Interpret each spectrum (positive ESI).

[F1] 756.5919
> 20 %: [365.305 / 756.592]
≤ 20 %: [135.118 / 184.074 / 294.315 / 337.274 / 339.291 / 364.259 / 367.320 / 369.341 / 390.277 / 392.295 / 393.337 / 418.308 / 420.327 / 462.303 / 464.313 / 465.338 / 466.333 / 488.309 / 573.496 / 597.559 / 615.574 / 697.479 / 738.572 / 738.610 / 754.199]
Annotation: Lipid PE O-38:3 (C43H82NO7P, [M+H]+); chains and positions are not fixed. Estimated probability 0.97. Retention time: 7.8 min.
Peak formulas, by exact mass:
m/z 337.274 C21H37O3+
m/z 339.291 C21H39O3+
m/z 365.305 C23H41O3+
m/z 367.320 C23H43O3+
m/z 393.337 C25H45O3+
m/z 418.308 C22H45NO4P+
m/z 420.327 C22H47NO4P+
m/z 615.574 C41H75O3+
m/z 756.592 C43H83NO7P+ precursor

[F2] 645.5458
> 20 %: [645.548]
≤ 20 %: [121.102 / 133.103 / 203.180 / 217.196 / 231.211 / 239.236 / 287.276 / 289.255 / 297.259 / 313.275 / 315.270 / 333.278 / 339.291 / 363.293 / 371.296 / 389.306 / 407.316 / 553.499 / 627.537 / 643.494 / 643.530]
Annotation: Likely formula C41H72O5 ([M+H]+, ion C41H73O5+). Estimated probability 0.92. Retention time: 7.9 min.
Peak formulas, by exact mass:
m/z 203.180 C15H23+
m/z 217.196 C16H25+
m/z 231.211 C17H27+
m/z 239.236 C16H31O+
m/z 289.255 C20H33O+
m/z 297.259 C22H33+
m/z 313.275 C19H37O3+
m/z 315.270 C22H35O+
m/z 339.291 C21H39O3+
m/z 371.296 C25H39O2+
m/z 389.306 C25H41O3+
m/z 407.316 C25H43O4+
m/z 553.499 C38H65O2+ (C3H8O3 lost)
m/z 627.537 C41H71O4+ (H2O lost)
m/z 645.548 C41H73O5+ precursor

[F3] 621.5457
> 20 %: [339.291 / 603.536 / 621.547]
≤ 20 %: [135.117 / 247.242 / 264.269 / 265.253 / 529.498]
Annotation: Ion formula C39H73O5+; adduct and structure open. Likely class: Glycerolipids. Estimated probability 1.00. Retention time: 8.0 min.
Peak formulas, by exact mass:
m/z 265.253 C18H33O+
m/z 339.291 C21H39O3+
m/z 529.498 C36H65O2+ (C3H8O3 lost)
m/z 603.536 C39H71O4+ (H2O lost)
m/z 621.547 C39H73O5+ precursor

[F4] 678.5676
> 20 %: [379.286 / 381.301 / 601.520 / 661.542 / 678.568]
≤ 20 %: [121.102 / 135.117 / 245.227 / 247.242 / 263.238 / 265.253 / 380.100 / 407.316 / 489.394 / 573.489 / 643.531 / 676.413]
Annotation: Ion formula probably C41H76NO6+. Retention time: 8.1 min.
Peak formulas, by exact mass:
m/z 245.227 C18H29+
m/z 263.238 C18H31O+
m/z 265.253 C18H33O+
m/z 379.286 C23H39O4+
m/z 381.301 C23H41O4+
m/z 407.316 C25H43O4+
m/z 601.520 C39H69O4+ (C2H7NO2 lost)
m/z 643.531 C41H71O5+ (H2O + NH3 lost)
m/z 661.542 C41H73O6+ (NH3 lost)
m/z 678.568 C41H76NO6+ precursor

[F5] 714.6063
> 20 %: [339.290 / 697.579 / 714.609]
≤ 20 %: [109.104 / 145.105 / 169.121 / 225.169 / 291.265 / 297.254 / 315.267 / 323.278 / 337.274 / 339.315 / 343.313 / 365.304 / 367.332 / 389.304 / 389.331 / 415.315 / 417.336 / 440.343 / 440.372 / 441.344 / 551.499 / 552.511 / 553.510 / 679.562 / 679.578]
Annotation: diacylglycerol; DG 42:6; C45H76O5; [M+NH4]+. Only the total of carbons and double bonds is known. Retention time: 8.1 min.
Peak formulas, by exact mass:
m/z 315.267 C22H35O+
m/z 337.274 C21H37O3+
m/z 339.290 C21H39O3+
m/z 365.304 C23H41O3+
m/z 389.304 C25H41O3+
m/z 417.336 C27H45O3+
m/z 697.579 C45H77O5+ (NH3 lost)
m/z 714.609 C45H80NO5+ precursor

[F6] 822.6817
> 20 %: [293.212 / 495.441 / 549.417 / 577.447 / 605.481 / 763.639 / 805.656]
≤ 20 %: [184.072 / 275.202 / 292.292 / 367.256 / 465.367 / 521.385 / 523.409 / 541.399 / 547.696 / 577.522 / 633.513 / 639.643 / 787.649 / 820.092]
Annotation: Ion formula C49H92NO8+; adduct and structure open. Likely class: Glycerolipids. Estimated probability 0.99. Retention time: 8.2 min.
Peak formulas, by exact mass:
m/z 293.212 C18H29O3+
m/z 495.441 C31H59O4+
m/z 521.385 C31H53O6+
m/z 549.417 C33H57O6+
m/z 577.447 C35H61O6+
m/z 605.481 C37H65O6+
m/z 633.513 C39H69O6+
m/z 639.643 C45H83O+
m/z 763.639 C46H85NO7+•
m/z 787.649 C49H87O7+ (H2O + NH3 lost)
m/z 805.656 C49H89O8+ (NH3 lost)

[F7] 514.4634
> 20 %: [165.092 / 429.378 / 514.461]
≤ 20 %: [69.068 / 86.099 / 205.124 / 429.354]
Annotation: Ion formula C34H60NO2+; adduct and structure open. Likely class: Prenol lipids. Estimated probability 0.97. Retention time: 8.2 min.
Peak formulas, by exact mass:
m/z 165.092 C10H13O2+
m/z 205.124 C13H17O2+
m/z 514.461 C34H60NO2+ precursor

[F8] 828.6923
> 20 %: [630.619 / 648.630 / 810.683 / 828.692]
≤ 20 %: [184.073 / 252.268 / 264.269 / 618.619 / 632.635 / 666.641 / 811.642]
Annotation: Likely formula C48H93NO9 ([M+H]+, ion C48H94NO9+). Likely class: Sphingolipids. Estimated probability 1.00. Retention time: 8.2 min.
Peak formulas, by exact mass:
m/z 264.269 C18H34N+
m/z 618.619 C41H80NO2+
m/z 630.619 C42H80NO2+
m/z 632.635 C42H82NO2+
m/z 648.630 C42H82NO3+
m/z 810.683 C48H92NO8+ (H2O lost)
m/z 828.692 C48H94NO9+ precursor

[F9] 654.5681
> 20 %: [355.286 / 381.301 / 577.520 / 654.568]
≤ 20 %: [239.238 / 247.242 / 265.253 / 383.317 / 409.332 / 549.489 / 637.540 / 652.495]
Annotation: Likely formula C39H72O6 ([M+NH4]+, ion C39H76NO6+). Likely class: Glycerolipids. Estimated probability 0.98. Retention time: 8.4 min.
Peak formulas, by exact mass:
m/z 239.238 C16H31O+
m/z 265.253 C18H33O+
m/z 355.286 C21H39O4+
m/z 381.301 C23H41O4+
m/z 409.332 C25H45O4+
m/z 549.489 C35H65O4+
m/z 577.520 C37H69O4+ (C2H7NO2 lost)
m/z 654.568 C39H76NO6+ precursor

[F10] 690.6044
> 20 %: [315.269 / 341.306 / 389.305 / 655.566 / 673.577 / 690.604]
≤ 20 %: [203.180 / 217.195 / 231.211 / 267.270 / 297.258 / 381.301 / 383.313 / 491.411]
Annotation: diacylglycerol; DG 18:0_22:4; C43H76O5; [M+NH4]+. Double-bond positions are not determined. Retention time: 8.4 min.
Peak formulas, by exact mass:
m/z 203.180 C15H23+
m/z 217.195 C16H25+
m/z 297.258 C22H33+
m/z 315.269 C22H35O+
m/z 341.306 C21H41O3+
m/z 389.305 C25H41O3+
m/z 491.411 C31H55O4+
m/z 655.566 C43H75O4+ (H2O + NH3 lost)
m/z 673.577 C43H77O5+ (NH3 lost)
m/z 690.604 C43H80NO5+ precursor

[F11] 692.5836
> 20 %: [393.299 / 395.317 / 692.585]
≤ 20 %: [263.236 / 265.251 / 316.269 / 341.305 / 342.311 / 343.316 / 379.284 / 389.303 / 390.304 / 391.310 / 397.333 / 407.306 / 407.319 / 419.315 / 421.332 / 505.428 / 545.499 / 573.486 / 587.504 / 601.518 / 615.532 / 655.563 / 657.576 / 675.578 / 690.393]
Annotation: Ion formula C42H78NO6+; adduct and structure open. Likely class: Glycerolipids. Estimated probability 0.92. Retention time: 8.4 min.
Peak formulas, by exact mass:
m/z 341.305 C21H41O3+
m/z 379.284 C23H39O4+
m/z 389.303 C25H41O3+
m/z 393.299 C24H41O4+
m/z 395.317 C24H43O4+
m/z 397.333 C24H45O4+
m/z 419.315 C26H43O4+
m/z 421.332 C26H45O4+
m/z 573.486 C37H65O4+
m/z 587.504 C38H67O4+
m/z 601.518 C39H69O4+ (C3H9NO2 lost)
m/z 615.532 C40H71O4+ (C2H7NO2 lost)
m/z 675.578 C42H77NO5+•
m/z 692.585 C42H78NO6+ precursor

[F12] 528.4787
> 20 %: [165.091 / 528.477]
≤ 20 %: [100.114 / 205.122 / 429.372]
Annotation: Ion formula probably C35H62NO2+. Likely class: Prenol lipids. Estimated probability 0.75. Retention time: 8.4 min.
Peak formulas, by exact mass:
m/z 165.091 C10H13O2+
m/z 429.372 C29H49O2+ (C6H13N lost)
m/z 528.477 C35H62NO2+ precursor

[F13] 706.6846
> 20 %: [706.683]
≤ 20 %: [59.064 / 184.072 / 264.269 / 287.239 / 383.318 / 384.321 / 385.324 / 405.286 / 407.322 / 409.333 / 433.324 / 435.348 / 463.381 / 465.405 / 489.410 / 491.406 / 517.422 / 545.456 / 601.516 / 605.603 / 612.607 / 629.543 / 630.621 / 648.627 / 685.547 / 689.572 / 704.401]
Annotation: Unknown. Retention time: 8.5 min.

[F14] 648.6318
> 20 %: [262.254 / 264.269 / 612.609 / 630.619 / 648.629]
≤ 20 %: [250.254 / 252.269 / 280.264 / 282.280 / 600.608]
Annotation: ceramide; Cer 42:2;O2; C42H81NO3; [M+H]+. Sum composition; the individual chains are not resolved. Retention time: 8.5 min.
Peak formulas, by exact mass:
m/z 252.269 C17H34N+
m/z 262.254 C18H32N+
m/z 264.269 C18H34N+
m/z 280.264 C18H34NO+
m/z 282.280 C18H36NO+
m/z 600.608 C41H78NO+ (CH4O2 lost)
m/z 612.609 C42H78NO+ (2 H2O lost)
m/z 630.619 C42H80NO2+ (H2O lost)
m/z 648.629 C42H82NO3+ precursor

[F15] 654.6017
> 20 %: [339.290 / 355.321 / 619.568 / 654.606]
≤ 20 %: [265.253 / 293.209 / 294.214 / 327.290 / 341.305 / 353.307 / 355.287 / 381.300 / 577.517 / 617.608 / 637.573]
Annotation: Head-group and chain ions give diacylglycerol: DG 18:1_19:0, C40H76O5, [M+NH4]+. Double-bond positions are not determined. Retention time: 8.6 min.
Peak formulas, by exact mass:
m/z 339.290 C21H39O3+
m/z 341.305 C21H41O3+
m/z 353.307 C22H41O3+
m/z 355.287 C21H39O4+
m/z 355.321 C22H43O3+
m/z 577.517 C37H69O4+ (C3H11NO lost)
m/z 619.568 C40H75O4+ (H2O + NH3 lost)
m/z 654.606 C40H80NO5+ precursor

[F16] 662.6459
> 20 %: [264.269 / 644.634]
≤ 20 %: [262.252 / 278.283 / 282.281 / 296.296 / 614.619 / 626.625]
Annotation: Fragments are those of a ceramide. Mass fits Cer 43:2;O2, C43H83NO3, as [M+H]+. Only the total of carbons and double bonds is known. Retention time: 8.6 min.
Peak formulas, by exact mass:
m/z 264.269 C18H34N+
m/z 278.283 C19H36N+
m/z 282.281 C18H36NO+
m/z 626.625 C43H80NO+ (2 H2O lost)
m/z 644.634 C43H82NO2+ (H2O lost)

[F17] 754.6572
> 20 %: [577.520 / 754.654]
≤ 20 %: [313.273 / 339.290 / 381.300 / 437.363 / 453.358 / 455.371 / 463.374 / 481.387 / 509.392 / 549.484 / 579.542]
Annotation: Unassigned. Retention time: 8.6 min.

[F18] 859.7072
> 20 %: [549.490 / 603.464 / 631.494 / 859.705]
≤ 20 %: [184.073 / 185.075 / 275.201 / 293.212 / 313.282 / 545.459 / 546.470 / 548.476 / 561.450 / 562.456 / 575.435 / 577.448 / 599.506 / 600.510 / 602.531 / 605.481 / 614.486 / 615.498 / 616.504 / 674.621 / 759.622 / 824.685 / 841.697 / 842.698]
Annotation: Ion formula probably C53H95O8+. Another ion of the same compound would help confirm this. Estimated probability 0.82. Retention time: 8.7 min.
Peak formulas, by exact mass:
m/z 184.073 C9H12O4+•
m/z 293.212 C18H29O3+
m/z 545.459 C35H61O4+
m/z 549.490 C35H65O4+
m/z 561.450 C35H61O5+
m/z 575.435 C35H59O6+
m/z 577.448 C35H61O6+
m/z 600.510 C39H68O4+•
m/z 603.464 C37H63O6+
m/z 605.481 C37H65O6+
m/z 631.494 C39H67O6+
m/z 841.697 C53H93O7+ (H2O lost)
m/z 859.705 C53H95O8+ precursor

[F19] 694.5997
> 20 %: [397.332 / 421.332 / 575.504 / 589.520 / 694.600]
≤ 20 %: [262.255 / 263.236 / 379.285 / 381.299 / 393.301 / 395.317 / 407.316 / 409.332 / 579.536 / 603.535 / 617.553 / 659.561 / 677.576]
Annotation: Likely formula C42H76O6 ([M+NH4]+, ion C42H80NO6+). Estimated probability 0.97. Retention time: 8.7 min.
Peak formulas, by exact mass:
m/z 262.255 C18H32N+
m/z 263.236 C18H31O+
m/z 393.301 C24H41O4+
m/z 395.317 C24H43O4+
m/z 397.332 C24H45O4+
m/z 407.316 C25H43O4+
m/z 409.332 C25H45O4+
m/z 421.332 C26H45O4+
m/z 575.504 C37H67O4+
m/z 579.536 C37H71O4+
m/z 589.520 C38H69O4+
m/z 603.535 C39H71O4+ (C3H9NO2 lost)
m/z 617.553 C40H73O4+ (C2H7NO2 lost)
m/z 677.576 C42H77O6+ (NH3 lost)
m/z 694.600 C42H80NO6+ precursor

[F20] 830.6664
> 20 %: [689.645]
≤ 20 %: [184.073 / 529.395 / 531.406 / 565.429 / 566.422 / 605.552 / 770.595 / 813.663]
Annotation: Fragments are those of a phosphatidylethanolamine. Mass fits PE 42:1, C47H92NO8P, as [M+H]+. Sum composition; the individual chains are not resolved. Retention time: 8.9 min.
Peak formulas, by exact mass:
m/z 689.645 C45H85O4+

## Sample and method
Organism listed for the study: Homo sapiens/Rattus norvegicus
This injection: method: QTOF positive mode
Project: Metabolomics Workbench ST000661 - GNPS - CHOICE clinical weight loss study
Tags: Metabolomics Workbench, ST000661, MS analysis
